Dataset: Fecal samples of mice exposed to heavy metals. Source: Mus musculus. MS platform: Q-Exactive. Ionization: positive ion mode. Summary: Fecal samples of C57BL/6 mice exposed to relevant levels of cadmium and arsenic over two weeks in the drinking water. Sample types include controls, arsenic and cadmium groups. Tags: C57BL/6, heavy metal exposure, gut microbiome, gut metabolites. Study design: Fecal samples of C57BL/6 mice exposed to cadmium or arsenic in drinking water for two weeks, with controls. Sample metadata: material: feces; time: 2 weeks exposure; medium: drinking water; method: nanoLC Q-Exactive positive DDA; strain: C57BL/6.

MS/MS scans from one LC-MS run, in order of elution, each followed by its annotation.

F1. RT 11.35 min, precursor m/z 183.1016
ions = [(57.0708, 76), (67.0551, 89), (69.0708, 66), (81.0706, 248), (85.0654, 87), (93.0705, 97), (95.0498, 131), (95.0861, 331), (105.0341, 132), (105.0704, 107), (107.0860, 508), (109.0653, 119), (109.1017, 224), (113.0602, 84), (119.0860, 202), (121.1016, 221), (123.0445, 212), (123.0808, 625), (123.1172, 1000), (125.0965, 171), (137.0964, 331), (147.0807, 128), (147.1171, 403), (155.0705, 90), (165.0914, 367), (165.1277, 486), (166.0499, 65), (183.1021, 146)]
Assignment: The ion is C10H15O3+.
Peak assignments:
- 183.1021 = C10H15O3+ precursor
- 165.0914 = C10H13O2+ (loss of H2O)
- 155.0705 = C8H11O3+ (loss of C2H4)
- 147.0807 = C10H11O+ (loss of 2 H2O)
- 137.0964 = C9H13O+ (loss of CH2O2)
- 125.0965 = C8H13O+ (loss of C2H2O2)
- 123.0808 = C8H11O+ (loss of C2H4O2)
- 123.0445 = C7H7O2+ (loss of C3H8O)
- 121.1016 = C9H13+ (loss of CH2O3)
- 119.0860 = C9H11+ (loss of CH2O2 + H2O)
- 113.0602 = C6H9O2+ (loss of C4H6O)
- 109.1017 = C8H13+ (loss of C2H2O3)
- 109.0653 = C7H9O+ (loss of C3H6O2)
- 107.0860 = C8H11+ (loss of C2H4O3)
- 105.0704 = C8H9+ (loss of C2H6O3)
- 105.0341 = C7H5O+ (loss of C3H10O2)
- 95.0861 = C7H11+ (loss of C3H4O3)
- 95.0498 = C6H7O+ (loss of C4H8O2)
- 93.0705 = C7H9+ (loss of C3H6O3)
- 85.0654 = C5H9O+ (loss of C5H6O2)
- 81.0706 = C6H9+
- 69.0708 = C5H9+
- 67.0551 = C5H7+
- 57.0708 = C4H9+

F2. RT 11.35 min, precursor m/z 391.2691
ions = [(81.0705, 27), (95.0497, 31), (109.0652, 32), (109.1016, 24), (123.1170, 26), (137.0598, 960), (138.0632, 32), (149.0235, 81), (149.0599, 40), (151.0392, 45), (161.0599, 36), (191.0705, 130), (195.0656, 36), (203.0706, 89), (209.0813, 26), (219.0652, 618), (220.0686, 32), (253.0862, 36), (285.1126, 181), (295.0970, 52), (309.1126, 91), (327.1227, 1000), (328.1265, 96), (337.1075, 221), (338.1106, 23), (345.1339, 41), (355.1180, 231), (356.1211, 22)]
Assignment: Unknown.

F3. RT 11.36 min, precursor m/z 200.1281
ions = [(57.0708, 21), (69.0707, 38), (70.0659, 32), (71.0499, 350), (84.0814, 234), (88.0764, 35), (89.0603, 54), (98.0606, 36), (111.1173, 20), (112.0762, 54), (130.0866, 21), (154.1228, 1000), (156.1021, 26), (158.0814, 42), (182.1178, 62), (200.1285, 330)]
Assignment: The ion is C10H18NO3+.
Peak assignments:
- 200.1285 = C10H18NO3+ precursor
- 182.1178 = C10H16NO2+ (loss of H2O)
- 158.0814 = C7H12NO3+ (loss of C3H6)
- 154.1228 = C9H16NO+ (loss of CH2O2)
- 112.0762 = C6H10NO+ (loss of C4H8O2)
- 89.0603 = C4H9O2+
- 84.0814 = C5H10N+
- 71.0499 = C4H7O+

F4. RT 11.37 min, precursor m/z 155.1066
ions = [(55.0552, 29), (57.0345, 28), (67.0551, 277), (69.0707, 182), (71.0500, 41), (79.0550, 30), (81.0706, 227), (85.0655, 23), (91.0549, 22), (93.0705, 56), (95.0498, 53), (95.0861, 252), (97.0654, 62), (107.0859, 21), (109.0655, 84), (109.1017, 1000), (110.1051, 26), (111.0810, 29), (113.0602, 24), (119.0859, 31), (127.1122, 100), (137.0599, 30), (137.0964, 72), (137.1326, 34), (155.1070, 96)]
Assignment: Likely formula C9H14O2 ([M+H]+, ion C9H15O2+).
Possible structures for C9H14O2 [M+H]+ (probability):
- 5-pent-1-enyloxolan-2-one, CCCC=CC1CCC(=O)O1: 21%
- other: 79%
Peak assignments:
- 155.1070 = C9H15O2+ precursor
- 137.0964 = C9H13O+ (loss of H2O)
- 127.1122 = C8H15O+ (loss of CO)
- 109.1017 = C8H13+ (loss of CH2O2)
- 109.0655 = C7H9O+ (loss of C2H6O)
- 97.0654 = C6H9O+ (loss of C3H6O)
- 95.0861 = C7H11+ (loss of C2H4O2)
- 95.0498 = C6H7O+ (loss of C3H8O)
- 93.0705 = C7H9+ (loss of C2H6O2)
- 81.0706 = C6H9+ (loss of C3H6O2)
- 71.0500 = C4H7O+ (loss of C5H8O)
- 69.0707 = C5H9+ (loss of C4H6O2)
- 67.0551 = C5H7+ (loss of C4H8O2)

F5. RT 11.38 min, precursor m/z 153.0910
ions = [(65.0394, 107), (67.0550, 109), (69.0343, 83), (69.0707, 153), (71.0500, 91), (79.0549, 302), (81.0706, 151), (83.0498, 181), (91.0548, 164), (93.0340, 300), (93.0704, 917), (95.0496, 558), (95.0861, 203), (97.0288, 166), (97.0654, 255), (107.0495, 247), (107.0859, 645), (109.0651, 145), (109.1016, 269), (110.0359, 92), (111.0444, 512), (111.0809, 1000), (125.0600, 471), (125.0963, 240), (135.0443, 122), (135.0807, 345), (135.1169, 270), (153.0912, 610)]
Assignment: The ion is C9H13O2+.
Peak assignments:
- 153.0912 = C9H13O2+ precursor
- 135.0807 = C9H11O+ (loss of H2O)
- 125.0963 = C8H13O+ (loss of CO)
- 125.0600 = C7H9O2+ (loss of C2H4)
- 111.0809 = C7H11O+ (loss of C2H2O)
- 111.0444 = C6H7O2+ (loss of C3H6)
- 109.1016 = C8H13+ (loss of CO2)
- 109.0651 = C7H9O+ (loss of C2H4O)
- 107.0859 = C8H11+ (loss of CH2O2)
- 107.0495 = C7H7O+ (loss of C2H6O)
- 97.0654 = C6H9O+ (loss of C3H4O)
- 97.0288 = C5H5O2+ (loss of C4H8)
- 95.0861 = C7H11+ (loss of C2H2O2)
- 95.0496 = C6H7O+ (loss of C3H6O)
- 93.0704 = C7H9+ (loss of C2H4O2)
- 93.0340 = C6H5O+ (loss of C3H8O)
- 91.0548 = C7H7+ (loss of C2H6O2)
- 83.0498 = C5H7O+ (loss of C4H6O)
- 81.0706 = C6H9+ (loss of C3H4O2)
- 79.0549 = C6H7+ (loss of C3H6O2)
- 71.0500 = C4H7O+ (loss of C5H6O)
- 69.0707 = C5H9+ (loss of C4H4O2)
- 69.0343 = C4H5O+ (loss of C5H8O)
- 67.0550 = C5H7+ (loss of C4H6O2)
- 65.0394 = C5H5+ (loss of C4H8O2)

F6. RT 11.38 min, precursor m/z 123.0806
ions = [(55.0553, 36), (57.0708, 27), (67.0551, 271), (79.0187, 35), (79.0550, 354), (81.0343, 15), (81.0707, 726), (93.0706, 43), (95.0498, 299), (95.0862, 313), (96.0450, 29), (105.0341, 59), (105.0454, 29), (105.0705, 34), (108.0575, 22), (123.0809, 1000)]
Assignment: The ion is C8H11O+.
Peak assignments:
- 123.0809 = C8H11O+ precursor
- 105.0705 = C8H9+ (loss of H2O)
- 95.0862 = C7H11+ (loss of CO)
- 95.0498 = C6H7O+ (loss of C2H4)
- 93.0706 = C7H9+ (loss of CH2O)
- 81.0707 = C6H9+ (loss of C2H2O)
- 79.0550 = C6H7+ (loss of C2H4O)
- 79.0187 = C5H3O+ (loss of C3H8)
- 67.0551 = C5H7+ (loss of C3H4O)
- 55.0553 = C4H7+ (loss of C4H4O)

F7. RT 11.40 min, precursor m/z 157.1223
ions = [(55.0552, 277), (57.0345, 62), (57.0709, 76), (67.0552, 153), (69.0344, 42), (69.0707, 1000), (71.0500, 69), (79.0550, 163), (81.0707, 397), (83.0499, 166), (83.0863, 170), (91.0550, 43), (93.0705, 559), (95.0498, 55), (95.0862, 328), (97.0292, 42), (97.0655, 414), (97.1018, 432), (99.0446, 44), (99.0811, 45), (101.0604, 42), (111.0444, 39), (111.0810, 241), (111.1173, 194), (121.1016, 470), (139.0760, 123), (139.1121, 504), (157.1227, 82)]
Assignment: The ion is C9H17O2+.
Peak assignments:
- 157.1227 = C9H17O2+ precursor
- 139.1121 = C9H15O+ (loss of H2O)
- 121.1016 = C9H13+ (loss of 2 H2O)
- 111.1173 = C8H15+ (loss of CH2O2)
- 111.0810 = C7H11O+ (loss of C2H6O)
- 101.0604 = C5H9O2+ (loss of C4H8)
- 99.0811 = C6H11O+ (loss of C3H6O)
- 99.0446 = C5H7O2+ (loss of C4H10)
- 97.1018 = C7H13+ (loss of C2H4O2)
- 97.0655 = C6H9O+ (loss of C3H8O)
- 95.0862 = C7H11+ (loss of C2H6O2)
- 95.0498 = C6H7O+ (loss of C3H10O)
- 93.0705 = C7H9+ (loss of C2H8O2)
- 91.0550 = C7H7+ (loss of C2H10O2)
- 83.0863 = C6H11+ (loss of C3H6O2)
- 83.0499 = C5H7O+ (loss of C4H10O)
- 81.0707 = C6H9+ (loss of C3H8O2)
- 79.0550 = C6H7+ (loss of C3H10O2)
- 71.0500 = C4H7O+ (loss of C5H10O)
- 69.0707 = C5H9+ (loss of C4H8O2)
- 69.0344 = C4H5O+ (loss of C5H12O)
- 67.0552 = C5H7+ (loss of C4H10O2)
- 57.0709 = C4H9+
- 57.0345 = C3H5O+
- 55.0552 = C4H7+

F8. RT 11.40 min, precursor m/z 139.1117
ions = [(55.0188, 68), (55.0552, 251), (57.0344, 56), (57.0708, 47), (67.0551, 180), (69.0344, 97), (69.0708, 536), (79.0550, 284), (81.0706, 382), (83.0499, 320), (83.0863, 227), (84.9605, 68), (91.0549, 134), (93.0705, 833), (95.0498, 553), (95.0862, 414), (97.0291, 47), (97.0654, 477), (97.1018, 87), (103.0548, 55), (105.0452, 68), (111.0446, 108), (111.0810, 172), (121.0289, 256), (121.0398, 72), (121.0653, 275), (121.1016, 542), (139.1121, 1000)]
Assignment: The ion is C9H15O+.
Peak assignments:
- 139.1121 = C9H15O+ precursor
- 121.1016 = C9H13+ (loss of H2O)
- 111.0810 = C7H11O+ (loss of C2H4)
- 97.1018 = C7H13+ (loss of C2H2O)
- 97.0654 = C6H9O+ (loss of C3H6)
- 95.0862 = C7H11+ (loss of C2H4O)
- 95.0498 = C6H7O+ (loss of C3H8)
- 93.0705 = C7H9+ (loss of C2H6O)
- 91.0549 = C7H7+ (loss of C2H8O)
- 83.0863 = C6H11+ (loss of C3H4O)
- 83.0499 = C5H7O+ (loss of C4H8)
- 81.0706 = C6H9+ (loss of C3H6O)
- 79.0550 = C6H7+ (loss of C3H8O)
- 69.0708 = C5H9+ (loss of C4H6O)
- 69.0344 = C4H5O+ (loss of C5H10)
- 67.0551 = C5H7+ (loss of C4H8O)
- 57.0708 = C4H9+ (loss of C5H6O)
- 57.0344 = C3H5O+ (loss of C6H10)
- 55.0552 = C4H7+ (loss of C5H8O)
- 55.0188 = C3H3O+ (loss of C6H12)

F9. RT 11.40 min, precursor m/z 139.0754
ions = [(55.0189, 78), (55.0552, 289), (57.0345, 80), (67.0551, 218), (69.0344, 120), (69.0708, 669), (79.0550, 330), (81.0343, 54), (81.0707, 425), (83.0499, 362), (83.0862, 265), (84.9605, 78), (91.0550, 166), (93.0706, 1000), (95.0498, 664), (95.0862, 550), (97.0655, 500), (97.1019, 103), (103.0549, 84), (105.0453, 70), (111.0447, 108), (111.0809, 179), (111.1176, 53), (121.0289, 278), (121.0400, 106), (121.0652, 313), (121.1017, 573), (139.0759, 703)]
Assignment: The ion is C8H11O2+.
Peak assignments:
- 139.0759 = C8H11O2+ precursor
- 121.0652 = C8H9O+ (loss of H2O)
- 111.0809 = C7H11O+ (loss of CO)
- 111.0447 = C6H7O2+ (loss of C2H4)
- 103.0549 = C8H7+ (loss of 2 H2O)
- 97.0655 = C6H9O+ (loss of C2H2O)
- 95.0862 = C7H11+ (loss of CO2)
- 95.0498 = C6H7O+ (loss of C2H4O)
- 93.0706 = C7H9+ (loss of CH2O2)
- 91.0550 = C7H7+ (loss of CH4O2)
- 83.0862 = C6H11+ (loss of C2O2)
- 83.0499 = C5H7O+ (loss of C3H4O)
- 81.0707 = C6H9+ (loss of C2H2O2)
- 81.0343 = C5H5O+ (loss of C3H6O)
- 79.0550 = C6H7+ (loss of C2H4O2)
- 69.0708 = C5H9+ (loss of C3H2O2)
- 69.0344 = C4H5O+ (loss of C4H6O)
- 67.0551 = C5H7+ (loss of C3H4O2)
- 57.0345 = C3H5O+ (loss of C5H6O)
- 55.0552 = C4H7+ (loss of C4H4O2)
- 55.0189 = C3H3O+ (loss of C5H8O)

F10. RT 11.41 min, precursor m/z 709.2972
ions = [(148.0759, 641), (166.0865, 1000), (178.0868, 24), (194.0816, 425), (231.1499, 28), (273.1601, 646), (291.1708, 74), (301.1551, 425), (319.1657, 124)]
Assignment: Not annotated.

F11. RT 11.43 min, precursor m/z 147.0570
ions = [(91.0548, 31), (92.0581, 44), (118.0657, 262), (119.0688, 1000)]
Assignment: Unassigned.

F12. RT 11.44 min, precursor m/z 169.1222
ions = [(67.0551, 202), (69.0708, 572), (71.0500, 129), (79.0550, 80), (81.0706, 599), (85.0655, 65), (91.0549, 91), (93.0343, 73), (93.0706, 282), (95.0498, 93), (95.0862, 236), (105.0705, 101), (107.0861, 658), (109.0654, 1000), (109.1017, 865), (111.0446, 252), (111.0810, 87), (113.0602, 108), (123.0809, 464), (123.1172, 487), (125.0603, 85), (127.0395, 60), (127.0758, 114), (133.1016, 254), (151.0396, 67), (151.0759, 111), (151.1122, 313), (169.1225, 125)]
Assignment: The ion is C10H17O2+. May be an in-source fragment.
Peak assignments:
- 169.1225 = C10H17O2+ precursor
- 151.1122 = C10H15O+ (loss of H2O)
- 133.1016 = C10H13+ (loss of 2 H2O)
- 127.0758 = C7H11O2+ (loss of C3H6)
- 125.0603 = C7H9O2+ (loss of C3H8)
- 123.1172 = C9H15+ (loss of CH2O2)
- 123.0809 = C8H11O+ (loss of C2H6O)
- 113.0602 = C6H9O2+ (loss of C4H8)
- 111.0810 = C7H11O+ (loss of C3H6O)
- 111.0446 = C6H7O2+ (loss of C4H10)
- 109.1017 = C8H13+ (loss of C2H4O2)
- 109.0654 = C7H9O+ (loss of C3H8O)
- 107.0861 = C8H11+ (loss of C2H6O2)
- 105.0705 = C8H9+ (loss of C2H8O2)
- 95.0862 = C7H11+ (loss of C3H6O2)
- 95.0498 = C6H7O+ (loss of C4H10O)
- 93.0706 = C7H9+ (loss of C3H8O2)
- 91.0549 = C7H7+ (loss of C3H10O2)
- 85.0655 = C5H9O+ (loss of C5H8O)
- 81.0706 = C6H9+ (loss of C4H8O2)
- 79.0550 = C6H7+ (loss of C4H10O2)
- 71.0500 = C4H7O+ (loss of C6H10O)
- 69.0708 = C5H9+
- 67.0551 = C5H7+

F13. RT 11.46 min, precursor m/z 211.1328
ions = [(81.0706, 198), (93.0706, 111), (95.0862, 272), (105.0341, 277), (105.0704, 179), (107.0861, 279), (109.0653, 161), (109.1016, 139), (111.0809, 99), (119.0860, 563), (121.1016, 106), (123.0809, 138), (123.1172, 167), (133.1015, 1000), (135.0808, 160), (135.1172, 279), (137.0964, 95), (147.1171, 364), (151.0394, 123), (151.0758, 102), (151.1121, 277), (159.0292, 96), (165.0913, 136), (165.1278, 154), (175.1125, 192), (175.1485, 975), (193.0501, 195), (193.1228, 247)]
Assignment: The ion is C12H19O3+. May be an in-source fragment.
Peak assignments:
- 193.1228 = C12H17O2+ (loss of H2O)
- 175.1125 = C12H15O+ (loss of 2 H2O)
- 165.1278 = C11H17O+ (loss of CH2O2)
- 165.0913 = C10H13O2+ (loss of C2H6O)
- 151.1121 = C10H15O+ (loss of C2H4O2)
- 151.0758 = C9H11O2+ (loss of C3H8O)
- 147.1171 = C11H15+ (loss of CH2O2 + H2O)
- 137.0964 = C9H13O+ (loss of C3H6O2)
- 135.1172 = C10H15+ (loss of C2H4O3)
- 135.0808 = C9H11O+ (loss of C3H8O2)
- 133.1015 = C10H13+ (loss of C2H6O3)
- 123.1172 = C9H15+ (loss of C3H4O3)
- 123.0809 = C8H11O+ (loss of C4H8O2)
- 121.1016 = C9H13+ (loss of C3H6O3)
- 119.0860 = C9H11+ (loss of C3H8O3)
- 111.0809 = C7H11O+
- 109.1016 = C8H13+
- 109.0653 = C7H9O+
- 107.0861 = C8H11+
- 105.0704 = C8H9+
- 105.0341 = C7H5O+
- 95.0862 = C7H11+
- 93.0706 = C7H9+
- 81.0706 = C6H9+

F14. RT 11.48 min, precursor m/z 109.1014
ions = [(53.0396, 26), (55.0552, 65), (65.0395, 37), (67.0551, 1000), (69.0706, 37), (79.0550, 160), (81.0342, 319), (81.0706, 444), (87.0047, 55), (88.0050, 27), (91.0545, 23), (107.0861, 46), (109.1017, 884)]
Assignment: The ion is C8H13+.
Peak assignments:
- 109.1017 = C8H13+ precursor
- 81.0706 = C6H9+ (loss of C2H4)
- 79.0550 = C6H7+ (loss of C2H6)
- 67.0551 = C5H7+ (loss of C3H6)
- 55.0552 = C4H7+ (loss of C4H6)

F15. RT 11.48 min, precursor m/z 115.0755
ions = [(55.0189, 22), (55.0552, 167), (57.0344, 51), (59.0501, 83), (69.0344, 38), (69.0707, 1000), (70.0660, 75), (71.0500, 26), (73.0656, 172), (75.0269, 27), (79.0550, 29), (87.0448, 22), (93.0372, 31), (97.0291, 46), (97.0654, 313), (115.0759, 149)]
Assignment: Likely formula C6H10O2 ([M+H]+, ion C6H11O2+).
Peak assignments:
- 115.0759 = C6H11O2+ precursor
- 97.0654 = C6H9O+ (loss of H2O)
- 73.0656 = C4H9O+ (loss of C2H2O)
- 69.0707 = C5H9+ (loss of CH2O2)
- 59.0501 = C3H7O+ (loss of C3H4O)
- 57.0344 = C3H5O+ (loss of C3H6O)
- 55.0552 = C4H7+ (loss of C2H4O2)

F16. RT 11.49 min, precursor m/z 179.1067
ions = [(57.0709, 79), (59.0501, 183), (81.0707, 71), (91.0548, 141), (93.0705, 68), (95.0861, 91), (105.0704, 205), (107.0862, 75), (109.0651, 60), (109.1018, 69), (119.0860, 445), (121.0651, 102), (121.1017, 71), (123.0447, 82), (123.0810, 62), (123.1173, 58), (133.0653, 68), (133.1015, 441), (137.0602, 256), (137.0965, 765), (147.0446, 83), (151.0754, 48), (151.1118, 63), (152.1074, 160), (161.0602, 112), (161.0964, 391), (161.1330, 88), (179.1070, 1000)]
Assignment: The ion is C11H15O2+.
Peak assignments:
- 179.1070 = C11H15O2+ precursor
- 161.0964 = C11H13O+ (loss of H2O)
- 151.1118 = C10H15O+ (loss of CO)
- 151.0754 = C9H11O2+ (loss of C2H4)
- 137.0965 = C9H13O+ (loss of C2H2O)
- 137.0602 = C8H9O2+ (loss of C3H6)
- 133.1015 = C10H13+ (loss of CH2O2)
- 133.0653 = C9H9O+ (loss of C2H6O)
- 123.1173 = C9H15+ (loss of C2O2)
- 123.0810 = C8H11O+ (loss of C3H4O)
- 123.0447 = C7H7O2+ (loss of C4H8)
- 121.1017 = C9H13+ (loss of C2H2O2)
- 121.0651 = C8H9O+ (loss of C3H6O)
- 119.0860 = C9H11+ (loss of C2H4O2)
- 109.1018 = C8H13+ (loss of C3H2O2)
- 109.0651 = C7H9O+ (loss of C4H6O)
- 107.0862 = C8H11+ (loss of C3H4O2)
- 105.0704 = C8H9+ (loss of C3H6O2)
- 95.0861 = C7H11+ (loss of C4H4O2)
- 93.0705 = C7H9+ (loss of C4H6O2)
- 91.0548 = C7H7+ (loss of C4H8O2)
- 81.0707 = C6H9+ (loss of C5H6O2)
- 59.0501 = C3H7O+
- 57.0709 = C4H9+

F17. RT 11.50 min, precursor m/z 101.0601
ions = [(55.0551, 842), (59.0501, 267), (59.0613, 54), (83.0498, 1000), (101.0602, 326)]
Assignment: The ion is C5H9O2+. May be an in-source fragment.
Peak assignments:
- 101.0602 = C5H9O2+ precursor
- 83.0498 = C5H7O+ (loss of H2O)
- 59.0501 = C3H7O+ (loss of C2H2O)
- 55.0551 = C4H7+ (loss of CH2O2)

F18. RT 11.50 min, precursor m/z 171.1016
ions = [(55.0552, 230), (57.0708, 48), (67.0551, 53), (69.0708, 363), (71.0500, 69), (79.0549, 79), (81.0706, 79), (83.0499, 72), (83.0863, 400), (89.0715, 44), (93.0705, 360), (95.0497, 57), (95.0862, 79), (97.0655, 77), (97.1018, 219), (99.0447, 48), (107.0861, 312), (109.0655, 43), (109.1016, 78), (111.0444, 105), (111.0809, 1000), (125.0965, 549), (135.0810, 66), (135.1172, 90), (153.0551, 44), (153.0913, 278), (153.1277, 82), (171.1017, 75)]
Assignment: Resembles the [M+H]+ spectrum of 6-[(2Z)-pent-2-en-1-yl]oxan-2-one (CCC=CCC1CCCC(=O)O1, m/z 169.1223); the precursor differs by +O -CH2. So [M+H]+ of C9H14O3. The formula is firmer than the structure.
Peak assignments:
- 171.1017 = C9H15O3+ precursor
- 153.0913 = C9H13O2+ (loss of H2O)
- 135.0810 = C9H11O+ (loss of 2 H2O)
- 125.0965 = C8H13O+ (loss of CH2O2)
- 111.0809 = C7H11O+ (loss of C2H4O2)
- 111.0444 = C6H7O2+ (loss of C3H8O)
- 109.1016 = C8H13+ (loss of CH2O3)
- 109.0655 = C7H9O+ (loss of C2H6O2)
- 107.0861 = C8H11+ (loss of CH2O2 + H2O)
- 99.0447 = C5H7O2+ (loss of C4H8O)
- 97.1018 = C7H13+ (loss of C2H2O3)
- 97.0655 = C6H9O+ (loss of C3H6O2)
- 95.0862 = C7H11+ (loss of C2H4O3)
- 95.0497 = C6H7O+ (loss of C3H8O2)
- 93.0705 = C7H9+ (loss of C2H6O3)
- 83.0863 = C6H11+ (loss of C3H4O3)
- 83.0499 = C5H7O+ (loss of C4H8O2)
- 81.0706 = C6H9+ (loss of C3H6O3)
- 79.0549 = C6H7+ (loss of C3H8O3)
- 71.0500 = C4H7O+
- 69.0708 = C5H9+
- 67.0551 = C5H7+
- 55.0552 = C4H7+

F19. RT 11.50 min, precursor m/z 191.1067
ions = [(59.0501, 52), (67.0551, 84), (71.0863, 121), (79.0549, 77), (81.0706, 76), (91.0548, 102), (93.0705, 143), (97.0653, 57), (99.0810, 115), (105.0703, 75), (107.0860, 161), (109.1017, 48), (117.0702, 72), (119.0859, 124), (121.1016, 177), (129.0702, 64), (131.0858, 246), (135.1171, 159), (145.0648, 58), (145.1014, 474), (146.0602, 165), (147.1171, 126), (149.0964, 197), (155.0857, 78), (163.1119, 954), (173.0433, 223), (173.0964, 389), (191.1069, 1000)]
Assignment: The ion is C12H15O2+.
Peak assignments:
- 191.1069 = C12H15O2+ precursor
- 173.0964 = C12H13O+ (loss of H2O)
- 163.1119 = C11H15O+ (loss of CO)
- 155.0857 = C12H11+ (loss of 2 H2O)
- 149.0964 = C10H13O+ (loss of C2H2O)
- 147.1171 = C11H15+ (loss of CO2)
- 145.1014 = C11H13+ (loss of CH2O2)
- 145.0648 = C10H9O+ (loss of C2H6O)
- 135.1171 = C10H15+ (loss of C2O2)
- 131.0858 = C10H11+ (loss of C2H4O2)
- 129.0702 = C10H9+ (loss of C2H6O2)
- 121.1016 = C9H13+ (loss of C3H2O2)
- 119.0859 = C9H11+ (loss of C3H4O2)
- 117.0702 = C9H9+ (loss of C3H6O2)
- 109.1017 = C8H13+ (loss of C4H2O2)
- 107.0860 = C8H11+ (loss of C4H4O2)
- 105.0703 = C8H9+ (loss of C4H6O2)
- 99.0810 = C6H11O+ (loss of C6H4O)
- 97.0653 = C6H9O+ (loss of C6H6O)
- 93.0705 = C7H9+ (loss of C5H6O2)
- 91.0548 = C7H7+
- 81.0706 = C6H9+
- 79.0549 = C6H7+
- 71.0863 = C5H11+
- 67.0551 = C5H7+
- 59.0501 = C3H7O+

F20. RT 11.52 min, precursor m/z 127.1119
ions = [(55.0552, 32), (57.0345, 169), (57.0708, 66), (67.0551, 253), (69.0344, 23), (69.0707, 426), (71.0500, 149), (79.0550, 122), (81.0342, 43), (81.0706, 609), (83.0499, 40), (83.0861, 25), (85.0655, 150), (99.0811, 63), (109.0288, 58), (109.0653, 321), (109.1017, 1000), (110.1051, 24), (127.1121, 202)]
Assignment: The ion is C8H15O+.
Peak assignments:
- 127.1121 = C8H15O+ precursor
- 109.1017 = C8H13+ (loss of H2O)
- 99.0811 = C6H11O+ (loss of C2H4)
- 85.0655 = C5H9O+ (loss of C3H6)
- 83.0499 = C5H7O+ (loss of C3H8)
- 81.0706 = C6H9+ (loss of C2H6O)
- 79.0550 = C6H7+ (loss of C2H8O)
- 71.0500 = C4H7O+ (loss of C4H8)
- 69.0707 = C5H9+ (loss of C3H6O)
- 67.0551 = C5H7+ (loss of C3H8O)
- 57.0708 = C4H9+ (loss of C4H6O)
- 57.0345 = C3H5O+ (loss of C5H10)

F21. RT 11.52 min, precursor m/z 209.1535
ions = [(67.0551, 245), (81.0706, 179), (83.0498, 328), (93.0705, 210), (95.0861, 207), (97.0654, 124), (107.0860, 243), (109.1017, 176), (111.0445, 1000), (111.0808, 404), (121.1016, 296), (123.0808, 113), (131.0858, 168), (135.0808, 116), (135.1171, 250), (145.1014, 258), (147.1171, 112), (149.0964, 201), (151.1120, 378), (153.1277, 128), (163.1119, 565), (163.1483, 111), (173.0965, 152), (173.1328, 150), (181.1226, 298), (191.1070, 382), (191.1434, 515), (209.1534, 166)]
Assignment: The ion is C13H21O2+.
Peak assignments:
- 209.1534 = C13H21O2+ precursor
- 191.1434 = C13H19O+ (loss of H2O)
- 181.1226 = C11H17O2+ (loss of C2H4)
- 173.1328 = C13H17+ (loss of 2 H2O)
- 163.1483 = C12H19+ (loss of CH2O2)
- 163.1119 = C11H15O+ (loss of C2H6O)
- 153.1277 = C10H17O+ (loss of C3H4O)
- 151.1120 = C10H15O+ (loss of C3H6O)
- 149.0964 = C10H13O+ (loss of C3H8O)
- 147.1171 = C11H15+ (loss of C2H6O2)
- 145.1014 = C11H13+ (loss of C2H8O2)
- 135.1171 = C10H15+ (loss of C3H6O2)
- 135.0808 = C9H11O+ (loss of C4H10O)
- 131.0858 = C10H11+ (loss of C3H10O2)
- 123.0808 = C8H11O+ (loss of C5H10O)
- 121.1016 = C9H13+ (loss of C4H8O2)
- 111.0808 = C7H11O+ (loss of C6H10O)
- 111.0445 = C6H7O2+ (loss of C7H14)
- 109.1017 = C8H13+
- 107.0860 = C8H11+
- 97.0654 = C6H9O+
- 95.0861 = C7H11+
- 93.0705 = C7H9+
- 83.0498 = C5H7O+
- 81.0706 = C6H9+
- 67.0551 = C5H7+

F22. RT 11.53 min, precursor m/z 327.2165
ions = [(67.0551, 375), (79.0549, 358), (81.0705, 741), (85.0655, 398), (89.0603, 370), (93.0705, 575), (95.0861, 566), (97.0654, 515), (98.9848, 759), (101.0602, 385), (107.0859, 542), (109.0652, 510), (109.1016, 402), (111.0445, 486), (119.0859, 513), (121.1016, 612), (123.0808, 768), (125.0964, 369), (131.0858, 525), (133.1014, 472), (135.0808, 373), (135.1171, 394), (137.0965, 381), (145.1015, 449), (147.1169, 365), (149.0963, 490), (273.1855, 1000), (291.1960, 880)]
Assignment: Likely formula C18H30O5 ([M+H]+, ion C18H31O5+).
Peak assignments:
- 291.1960 = C18H27O3+ (loss of 2 H2O)
- 273.1855 = C18H25O2+ (loss of 3 H2O)
- 149.0963 = C10H13O+
- 147.1169 = C11H15+
- 145.1015 = C11H13+
- 137.0965 = C9H13O+
- 135.1171 = C10H15+
- 135.0808 = C9H11O+
- 133.1014 = C10H13+
- 131.0858 = C10H11+
- 125.0964 = C8H13O+
- 123.0808 = C8H11O+
- 121.1016 = C9H13+
- 119.0859 = C9H11+
- 111.0445 = C6H7O2+
- 109.1016 = C8H13+
- 109.0652 = C7H9O+
- 107.0859 = C8H11+
- 101.0602 = C5H9O2+
- 97.0654 = C6H9O+
- 95.0861 = C7H11+
- 93.0705 = C7H9+
- 85.0655 = C5H9O+
- 81.0705 = C6H9+
- 79.0549 = C6H7+
- 67.0551 = C5H7+
